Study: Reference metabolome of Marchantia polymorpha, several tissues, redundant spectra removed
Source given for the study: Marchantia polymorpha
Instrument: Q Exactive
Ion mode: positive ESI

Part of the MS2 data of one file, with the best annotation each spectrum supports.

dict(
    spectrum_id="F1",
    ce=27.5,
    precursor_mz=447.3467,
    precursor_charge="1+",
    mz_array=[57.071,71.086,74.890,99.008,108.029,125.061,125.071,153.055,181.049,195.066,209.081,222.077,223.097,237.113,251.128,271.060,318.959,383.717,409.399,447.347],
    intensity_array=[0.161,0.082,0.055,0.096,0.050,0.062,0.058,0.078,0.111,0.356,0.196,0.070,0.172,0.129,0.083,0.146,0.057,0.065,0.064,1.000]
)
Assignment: The ion is C28H47O4+.
Possible structures for C28H46O4 [M+H]+ (probability): 7% CCCCCCCCCCCCCCCCCC1CC(=O)c2c(O)c(C)c(O)c(C)c2O1; 3% CCCCC=CCCCCCCCCCCCCCCCC1=C(O)C(=O)C(C)=C(O)C1=O; 3% CCCCC=CCCCCCCCCCCCCCCCCC1=C(O)C(=O)C=C(O)C1=O (in silico); 87% none of these
Assigned peaks: 447.347: C28H47O4+ precursor; 251.128: C14H19O4+; 237.113: C13H17O4+; 223.097: C12H15O4+; 209.081: C11H13O4+; 195.066: C10H11O4+; 153.055: C8H9O3+; 125.061: C7H9O2+; 99.008: C4H3O3+; 71.086: C5H11+; 57.071: C4H9+

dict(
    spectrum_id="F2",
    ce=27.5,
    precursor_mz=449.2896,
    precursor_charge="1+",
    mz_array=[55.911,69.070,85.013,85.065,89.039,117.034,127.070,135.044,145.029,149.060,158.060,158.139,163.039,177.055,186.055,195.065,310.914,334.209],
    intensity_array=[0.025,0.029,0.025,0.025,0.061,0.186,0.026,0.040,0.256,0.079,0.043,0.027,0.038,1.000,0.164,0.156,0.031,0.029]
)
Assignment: Likely formula C26H40O6 ([M+H]+, ion C26H41O6+). Class: Cinnamic acids and derivatives.
Possible structures for C26H40O6 [M+H]+ (probability): 48% 16-feruloyloxypalmitic acid, COc1cc(C=CC(=O)OCCCCCCCCCCCCCCCC(=O)O)ccc1O; 3% COC(=O)CCCCCCCCCCCCCCOC(=O)C=Cc1ccc(O)c(OC)c1 (in silico); 49% none of these
Assigned peaks: 195.065: C10H11O4+; 177.055: C10H9O3+; 149.060: C9H9O2+; 145.029: C9H5O2+; 135.044: C8H7O2+; 117.034: C8H5O+; 89.039: C7H5+

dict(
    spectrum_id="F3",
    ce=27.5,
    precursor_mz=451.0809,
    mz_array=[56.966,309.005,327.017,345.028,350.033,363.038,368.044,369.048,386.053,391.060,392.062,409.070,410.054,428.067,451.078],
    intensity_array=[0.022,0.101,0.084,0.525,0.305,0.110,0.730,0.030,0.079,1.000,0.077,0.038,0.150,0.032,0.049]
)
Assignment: No annotation.

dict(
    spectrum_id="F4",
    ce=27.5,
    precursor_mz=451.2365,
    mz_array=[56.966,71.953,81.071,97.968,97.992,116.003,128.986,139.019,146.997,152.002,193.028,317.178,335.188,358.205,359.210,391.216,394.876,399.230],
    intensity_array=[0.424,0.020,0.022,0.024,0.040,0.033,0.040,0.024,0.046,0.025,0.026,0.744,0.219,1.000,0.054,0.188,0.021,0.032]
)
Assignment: No confident match or formula.

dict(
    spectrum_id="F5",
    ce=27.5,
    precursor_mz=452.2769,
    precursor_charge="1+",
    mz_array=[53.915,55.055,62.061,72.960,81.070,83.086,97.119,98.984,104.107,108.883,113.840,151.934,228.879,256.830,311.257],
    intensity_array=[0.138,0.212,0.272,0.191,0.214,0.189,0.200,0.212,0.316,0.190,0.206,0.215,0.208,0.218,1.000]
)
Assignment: Lipid: LPE 16:1 (C21H42NO7P, [M+H]+).
Assigned peaks: 98.984: H4O4P+; 83.086: C6H11+; 81.070: C6H9+; 62.061: C2H8NO+; 55.055: C4H7+

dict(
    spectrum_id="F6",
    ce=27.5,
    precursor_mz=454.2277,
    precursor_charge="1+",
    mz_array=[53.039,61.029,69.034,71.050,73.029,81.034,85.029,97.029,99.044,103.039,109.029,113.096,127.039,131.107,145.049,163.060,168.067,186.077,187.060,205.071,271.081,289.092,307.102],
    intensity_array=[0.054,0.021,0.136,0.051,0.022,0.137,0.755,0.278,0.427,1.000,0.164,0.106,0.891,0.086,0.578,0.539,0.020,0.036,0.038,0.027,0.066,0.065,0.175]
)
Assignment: Likely formula C19H32O11 ([M+NH4]+, ion C19H36NO11+).
Assigned peaks: 163.060: C6H11O5+; 145.049: C6H9O4+; 131.107: C7H15O2+; 127.039: C6H7O3+; 113.096: C7H13O+; 109.029: C6H5O2+; 103.039: C4H7O3+; 99.044: C5H7O2+; 97.029: C5H5O2+; 85.029: C4H5O2+; 81.034: C5H5O+; 71.050: C4H7O+; 69.034: C4H5O+; 53.039: C4H5+

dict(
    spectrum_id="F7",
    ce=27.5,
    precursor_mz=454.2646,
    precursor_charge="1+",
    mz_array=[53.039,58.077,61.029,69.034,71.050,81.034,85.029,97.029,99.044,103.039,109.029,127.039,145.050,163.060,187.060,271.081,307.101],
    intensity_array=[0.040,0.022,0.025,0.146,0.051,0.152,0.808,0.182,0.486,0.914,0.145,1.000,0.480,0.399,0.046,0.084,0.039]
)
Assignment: Likely formula C20H36O10 ([M+NH4]+, ion C20H40NO10+). Class: Saccharolipids.
Possible structures for C20H36O10 [M+NH4]+ (probability): 16% CCCCCC(CC)OC1OC(COC(=O)CC(C)(O)CC(=O)O)C(O)C(O)C1O; 3% CCCCCCCCOC1OC(COC(=O)CC(C)(O)CC(=O)O)C(O)C(O)C1O (in silico); 81% none of these
Assigned peaks: 187.060: C8H11O5+; 163.060: C6H11O5+; 145.050: C6H9O4+; 127.039: C6H7O3+; 109.029: C6H5O2+; 103.039: C4H7O3+; 99.044: C5H7O2+; 97.029: C5H5O2+; 85.029: C4H5O2+; 81.034: C5H5O+; 71.050: C4H7O+; 69.034: C4H5O+; 53.039: C4H5+

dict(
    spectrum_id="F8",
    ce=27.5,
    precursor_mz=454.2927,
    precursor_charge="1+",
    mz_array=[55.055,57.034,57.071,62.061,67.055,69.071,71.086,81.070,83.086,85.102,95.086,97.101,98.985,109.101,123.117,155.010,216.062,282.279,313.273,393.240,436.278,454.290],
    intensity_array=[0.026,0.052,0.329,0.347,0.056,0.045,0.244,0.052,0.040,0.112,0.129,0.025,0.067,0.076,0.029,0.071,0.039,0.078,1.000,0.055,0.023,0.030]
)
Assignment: LPE 16:0, C21H44NO7P, [M+H]+; lysophosphatidylethanolamine by its class-specific fragments.
Assigned peaks: 454.290: C21H45NO7P+ precursor; 393.240: C19H38O6P+ (loss of C2H7NO); 155.010: C3H8O5P+; 109.101: C8H13+; 98.985: H4O4P+; 95.086: C7H11+; 85.102: C6H13+; 83.086: C6H11+; 81.070: C6H9+; 71.086: C5H11+; 69.071: C5H9+; 67.055: C5H7+; 62.061: C2H8NO+; 57.071: C4H9+; 57.034: C3H5O+

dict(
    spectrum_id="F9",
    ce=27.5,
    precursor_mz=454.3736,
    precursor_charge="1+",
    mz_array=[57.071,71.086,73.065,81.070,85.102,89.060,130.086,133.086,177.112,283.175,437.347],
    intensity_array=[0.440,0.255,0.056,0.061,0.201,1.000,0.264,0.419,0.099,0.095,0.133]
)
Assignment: The ion is C23H52NO7+. Class: Organooxygen compounds.
Assigned peaks: 283.175: C12H27O7+; 177.112: C8H17O4+; 133.086: C6H13O3+; 89.060: C4H9O2+; 85.102: C6H13+; 81.070: C6H9+; 73.065: C4H9O+; 71.086: C5H11+; 57.071: C4H9+

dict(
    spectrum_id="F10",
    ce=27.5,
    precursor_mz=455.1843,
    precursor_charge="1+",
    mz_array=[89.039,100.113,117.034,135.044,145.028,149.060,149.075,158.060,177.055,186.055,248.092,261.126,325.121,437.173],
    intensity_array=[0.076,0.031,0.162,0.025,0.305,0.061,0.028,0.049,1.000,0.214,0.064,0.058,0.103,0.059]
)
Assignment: Likely formula C21H30N2O7S ([M+H]+, ion C21H31N2O7S+).
Possible structures for C21H30N2O7S [M+H]+ (probability): 20% COc1cc(C=CC(=O)SCCNC(=O)CCNC(=O)C(O)C(C)(C)CO)ccc1O (in silico); 80% none of these
Assigned peaks: 248.092: C13H14NO4+; 186.055: C11H8NO2+; 177.055: C10H9O3+; 158.060: C10H8NO+; 149.060: C9H9O2+; 145.028: C9H5O2+; 117.034: C8H5O+; 89.039: C7H5+

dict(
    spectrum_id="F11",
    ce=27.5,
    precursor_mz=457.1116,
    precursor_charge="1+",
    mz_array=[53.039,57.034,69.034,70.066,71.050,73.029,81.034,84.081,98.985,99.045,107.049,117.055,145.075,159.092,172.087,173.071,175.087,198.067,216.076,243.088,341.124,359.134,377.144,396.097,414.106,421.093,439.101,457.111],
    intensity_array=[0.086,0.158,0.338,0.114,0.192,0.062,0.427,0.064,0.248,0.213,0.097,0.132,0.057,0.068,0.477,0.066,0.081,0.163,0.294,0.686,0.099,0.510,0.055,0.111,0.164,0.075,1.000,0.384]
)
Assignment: [M+H]+ of C17H21N4O9P. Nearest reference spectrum flavin mononucleotide, Cc1cc2nc3c(=O)[nH]c(=O)nc-3n(CC(O)C(O)C(O)COP(=O)(O)O)c2cc1C; the fit is partial, so an isomer is as likely. Belongs to Nucleosides, nucleotides, and analogues > Flavin nucleotides.
Assigned peaks: 457.111: C17H22N4O9P+ precursor; 439.101: C17H20N4O8P+ (loss of H2O); 421.093: C17H18N4O7P+ (loss of 2 H2O); 396.097: C16H19N3O7P+ (loss of CH3NO2); 172.087: C10H10N3+; 117.055: C5H9O3+; 99.045: C5H7O2+; 98.985: H4O4P+; 84.081: C5H10N+; 81.034: C5H5O+; 71.050: C4H7O+; 70.066: C4H8N+; 69.034: C4H5O+; 57.034: C3H5O+; 53.039: C4H5+

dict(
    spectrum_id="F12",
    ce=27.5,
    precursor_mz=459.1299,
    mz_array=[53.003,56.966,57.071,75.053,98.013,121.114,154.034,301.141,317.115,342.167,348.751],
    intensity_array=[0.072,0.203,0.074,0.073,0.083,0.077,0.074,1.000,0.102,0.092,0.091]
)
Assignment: Unknown.

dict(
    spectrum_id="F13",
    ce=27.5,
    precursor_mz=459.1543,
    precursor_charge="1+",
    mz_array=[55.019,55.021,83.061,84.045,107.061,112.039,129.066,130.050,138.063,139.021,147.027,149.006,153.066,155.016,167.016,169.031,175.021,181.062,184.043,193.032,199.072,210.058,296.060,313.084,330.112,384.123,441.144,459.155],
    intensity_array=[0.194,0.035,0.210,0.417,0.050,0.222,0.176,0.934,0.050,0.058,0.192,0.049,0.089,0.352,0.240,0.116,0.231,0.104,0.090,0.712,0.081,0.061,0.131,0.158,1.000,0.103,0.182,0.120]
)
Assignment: Likely formula C18H26N4O8S ([M+H]+, ion C18H27N4O8S+). Class: Carboxylic acids and derivatives.
Assigned peaks: 459.155: C18H27N4O8S+ precursor; 441.144: C18H25N4O7S+ (loss of H2O); 384.123: C16H22N3O6S+ (loss of C2H5NO2); 330.112: C13H20N3O5S+; 296.060: C13H14NO5S+; 199.072: C8H11N2O4+; 193.032: C10H9O2S+; 184.043: C8H10NO2S+; 181.062: C8H9N2O3+; 169.031: C6H7N3OS+•; 167.016: C8H7O2S+; 155.016: C7H7O2S+; 153.066: C7H9N2O2+; 149.006: C8H5OS+; 147.027: C9H7S+; 139.021: C7H7OS+; 130.050: C5H8NO3+; 129.066: C5H9N2O2+; 112.039: C5H6NO2+; 107.061: C6H7N2+; 84.045: C4H6NO+; 83.061: C4H7N2+; 55.019: C3H3O+

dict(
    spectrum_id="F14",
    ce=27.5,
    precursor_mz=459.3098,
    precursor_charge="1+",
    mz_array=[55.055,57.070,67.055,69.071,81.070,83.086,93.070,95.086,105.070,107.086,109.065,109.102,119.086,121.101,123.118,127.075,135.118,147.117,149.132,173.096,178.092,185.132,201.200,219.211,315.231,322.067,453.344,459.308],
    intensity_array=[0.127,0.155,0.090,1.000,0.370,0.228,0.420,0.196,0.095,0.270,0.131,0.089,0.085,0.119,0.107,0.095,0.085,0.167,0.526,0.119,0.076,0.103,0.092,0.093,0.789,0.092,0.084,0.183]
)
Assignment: Likely formula C28H42O5 ([M+H]+, ion C28H43O5+). Class: Prenol lipids.
Possible structures for C28H42O5 [M+H]+ (probability): 41% Chaxine B, CC(C)C(C)C=CC(C)C1CCC2C(=CC(=O)OC3(C)CCC(O)CC3=O)C(=O)CCC21C; 16% CC(C)C(C)C=CC(C)C1CCC2C(=CC(=O)OC3CCC(C)(O)C(=O)C3)C(=O)CCC21C; 43% none of these
Assigned peaks: 459.308: C28H43O5+ precursor; 219.211: C16H27+; 185.132: C14H17+; 173.096: C12H13O+; 149.132: C11H17+; 147.117: C11H15+; 135.118: C10H15+; 127.075: C7H11O2+; 123.118: C9H15+; 121.101: C9H13+; 119.086: C9H11+; 109.102: C8H13+; 109.065: C7H9O+; 107.086: C8H11+; 105.070: C8H9+; 95.086: C7H11+; 93.070: C7H9+; 83.086: C6H11+; 81.070: C6H9+; 69.071: C5H9+; 67.055: C5H7+; 57.070: C4H9+; 55.055: C4H7+

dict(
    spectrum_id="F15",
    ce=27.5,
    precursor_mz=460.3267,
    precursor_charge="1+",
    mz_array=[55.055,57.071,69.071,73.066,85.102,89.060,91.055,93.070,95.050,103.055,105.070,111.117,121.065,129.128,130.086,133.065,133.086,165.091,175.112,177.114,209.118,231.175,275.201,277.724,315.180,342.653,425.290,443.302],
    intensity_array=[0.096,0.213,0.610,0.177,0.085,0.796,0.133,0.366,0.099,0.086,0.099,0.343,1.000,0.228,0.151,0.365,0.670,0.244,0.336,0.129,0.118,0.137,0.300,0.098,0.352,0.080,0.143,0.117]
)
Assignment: Likely formula C24H42O7 ([M+NH4]+, ion C24H46NO7+). Class: Benzene and substituted derivatives.
Assigned peaks: 443.302: C24H43O7+ (loss of NH3); 425.290: C24H41O6+ (loss of H2O + NH3); 231.175: C16H23O+; 209.118: C12H17O3+; 175.112: C12H15O+; 165.091: C10H13O2+; 133.065: C9H9O+; 129.128: C8H17O+; 121.065: C8H9O+; 111.117: C8H15+; 105.070: C8H9+; 103.055: C8H7+; 95.050: C6H7O+; 93.070: C7H9+; 91.055: C7H7+; 85.102: C6H13+; 73.066: C4H9O+; 69.071: C5H9+; 57.071: C4H9+; 55.055: C4H7+

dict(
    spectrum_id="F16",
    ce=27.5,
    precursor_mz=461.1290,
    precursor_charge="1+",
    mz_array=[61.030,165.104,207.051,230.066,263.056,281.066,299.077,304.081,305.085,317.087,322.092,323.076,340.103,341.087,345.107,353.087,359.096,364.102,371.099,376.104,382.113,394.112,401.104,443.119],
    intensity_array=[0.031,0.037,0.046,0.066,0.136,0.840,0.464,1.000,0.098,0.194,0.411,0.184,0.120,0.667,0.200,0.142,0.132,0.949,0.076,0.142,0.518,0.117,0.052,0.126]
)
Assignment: Precursor ion composition C19H16F3N8O3+; no structure assigned.
Assigned peaks: 443.119: C19H14F3N8O2+ (loss of H2O); 394.112: C17H15F3N5O3+ (loss of C2HN3); 371.099: C16H10F3N8+ (loss of C3H6O3); 364.102: C16H13F3N5O2+ (loss of C3H3N3O); 359.096: C17H13F2N4O3+; 353.087: C15H12F3N4O3+; 345.107: C16H12F3N6+; 341.087: C14H12F3N4O3+; 340.103: C14H13F3N5O2+; 322.092: C14H11F3N5O+; 317.087: C12H12F3N4O3+; 304.081: C14H9F3N5+; 299.077: C12H10F3N4O2+; 281.066: C12H8F3N4O+; 230.066: C8H7F3N5+

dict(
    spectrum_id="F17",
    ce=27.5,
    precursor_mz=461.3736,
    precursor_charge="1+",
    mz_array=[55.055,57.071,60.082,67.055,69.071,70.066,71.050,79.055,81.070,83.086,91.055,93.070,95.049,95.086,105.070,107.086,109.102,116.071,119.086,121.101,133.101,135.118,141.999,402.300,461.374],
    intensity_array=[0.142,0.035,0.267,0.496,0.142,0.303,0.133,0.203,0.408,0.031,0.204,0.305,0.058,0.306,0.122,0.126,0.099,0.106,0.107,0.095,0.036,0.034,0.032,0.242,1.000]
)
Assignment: The ion is C28H49N2O3+.
Assigned peaks: 461.374: C28H49N2O3+ precursor; 402.300: C25H40NO3+ (loss of C3H9N); 135.118: C10H15+; 133.101: C10H13+; 121.101: C9H13+; 119.086: C9H11+; 116.071: C5H10NO2+; 109.102: C8H13+; 107.086: C8H11+; 105.070: C8H9+; 95.086: C7H11+; 95.049: C6H7O+; 93.070: C7H9+; 91.055: C7H7+; 83.086: C6H11+; 81.070: C6H9+; 79.055: C6H7+; 71.050: C4H7O+; 70.066: C4H8N+; 69.071: C5H9+; 67.055: C5H7+; 60.082: C3H10N+; 57.071: C4H9+; 55.055: C4H7+

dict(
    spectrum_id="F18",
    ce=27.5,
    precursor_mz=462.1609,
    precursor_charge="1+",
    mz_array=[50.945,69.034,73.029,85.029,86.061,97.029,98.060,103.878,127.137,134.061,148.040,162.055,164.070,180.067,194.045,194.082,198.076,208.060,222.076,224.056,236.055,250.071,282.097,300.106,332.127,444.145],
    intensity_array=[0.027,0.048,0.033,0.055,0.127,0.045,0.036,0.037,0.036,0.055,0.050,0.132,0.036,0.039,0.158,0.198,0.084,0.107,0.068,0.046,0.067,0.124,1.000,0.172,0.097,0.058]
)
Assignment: Best ion formula, uncertain: C19H28NO12+.
Assigned peaks: 282.097: C13H16NO6+; 250.071: C12H12NO5+; 236.055: C11H10NO5+; 224.056: C10H10NO5+; 222.076: C11H12NO4+; 208.060: C10H10NO4+; 198.076: C9H12NO4+; 194.082: C10H12NO3+; 194.045: C9H8NO4+; 162.055: C9H8NO2+; 148.040: C8H6NO2+; 134.061: C8H8NO+; 97.029: C5H5O2+; 86.061: C4H8NO+; 85.029: C4H5O2+; 69.034: C4H5O+

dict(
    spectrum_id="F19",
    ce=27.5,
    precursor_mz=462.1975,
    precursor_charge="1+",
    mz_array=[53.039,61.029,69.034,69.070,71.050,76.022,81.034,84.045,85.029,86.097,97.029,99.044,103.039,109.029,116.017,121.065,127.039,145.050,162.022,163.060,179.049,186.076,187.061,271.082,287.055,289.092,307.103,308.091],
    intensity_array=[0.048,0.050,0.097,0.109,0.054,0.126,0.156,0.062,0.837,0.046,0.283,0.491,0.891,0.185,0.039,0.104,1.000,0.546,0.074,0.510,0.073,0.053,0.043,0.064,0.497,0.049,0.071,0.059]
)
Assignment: Likely formula C20H28O11 ([M+NH4]+, ion C20H32NO11+). Class: Saccharolipids.
Possible structures for C20H28O11 [M+NH4]+ (probability): 19% CC(O)(CC(=O)O)CC(=O)OCC1OC(OCCc2ccc(O)cc2)C(O)C(O)C1O (in silico); 81% none of these
Assigned peaks: 307.103: C12H19O9+; 289.092: C12H17O8+; 271.082: C12H15O7+; 187.061: C8H11O5+; 186.076: C8H12NO4+; 179.049: C13H7O+; 163.060: C6H11O5+; 145.050: C6H9O4+; 127.039: C6H7O3+; 121.065: C8H9O+; 109.029: C6H5O2+; 103.039: C4H7O3+; 99.044: C5H7O2+; 97.029: C5H5O2+; 85.029: C4H5O2+; 81.034: C5H5O+; 71.050: C4H7O+; 69.070: C5H9+; 69.034: C4H5O+; 61.029: C2H5O2+; 53.039: C4H5+

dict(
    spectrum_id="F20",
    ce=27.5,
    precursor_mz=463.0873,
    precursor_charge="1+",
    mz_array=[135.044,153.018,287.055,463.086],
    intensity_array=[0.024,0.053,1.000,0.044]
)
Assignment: The ion is C21H19O12+. Class: Flavonoids.
Possible structures (probability): 21% O=C(O)C1OC(Oc2cc(O)c3cc(O)c(-c4ccc(O)c(O)c4)[o+]c3c2)C(O)C(O)C1O as [M]+; 18% O=C(O)C1OC(Oc2cc3c(O)cc(O)cc3[o+]c2-c2ccc(O)c(O)c2)C(O)C(O)C1O as [M]+; 5% Scutellarein-7-glucuronide, O=C(O)C1OC(Oc2cc3oc(-c4ccc(O)cc4)cc(=O)c3c(O)c2O)C(O)C(O)C1O as [M+H]+; 56% none of these
Assigned peaks: 463.086: C21H19O12+ precursor; 287.055: C15H11O6+; 153.018: C7H5O4+

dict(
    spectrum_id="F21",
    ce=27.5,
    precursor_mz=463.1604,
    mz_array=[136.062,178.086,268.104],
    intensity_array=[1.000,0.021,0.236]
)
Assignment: No annotation.

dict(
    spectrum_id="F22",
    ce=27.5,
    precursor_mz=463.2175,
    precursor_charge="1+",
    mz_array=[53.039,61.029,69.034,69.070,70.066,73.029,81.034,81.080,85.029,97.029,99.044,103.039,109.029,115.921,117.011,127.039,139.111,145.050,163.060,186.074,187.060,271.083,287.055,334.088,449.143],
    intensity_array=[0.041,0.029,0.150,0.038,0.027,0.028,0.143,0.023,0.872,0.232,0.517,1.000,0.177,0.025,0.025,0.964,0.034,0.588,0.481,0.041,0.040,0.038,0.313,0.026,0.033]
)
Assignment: The ion is C21H35O11+.
Assigned peaks: 187.060: C8H11O5+; 163.060: C6H11O5+; 145.050: C6H9O4+; 127.039: C6H7O3+; 109.029: C6H5O2+; 103.039: C4H7O3+; 99.044: C5H7O2+; 97.029: C5H5O2+; 85.029: C4H5O2+; 81.034: C5H5O+; 69.034: C4H5O+; 53.039: C4H5+
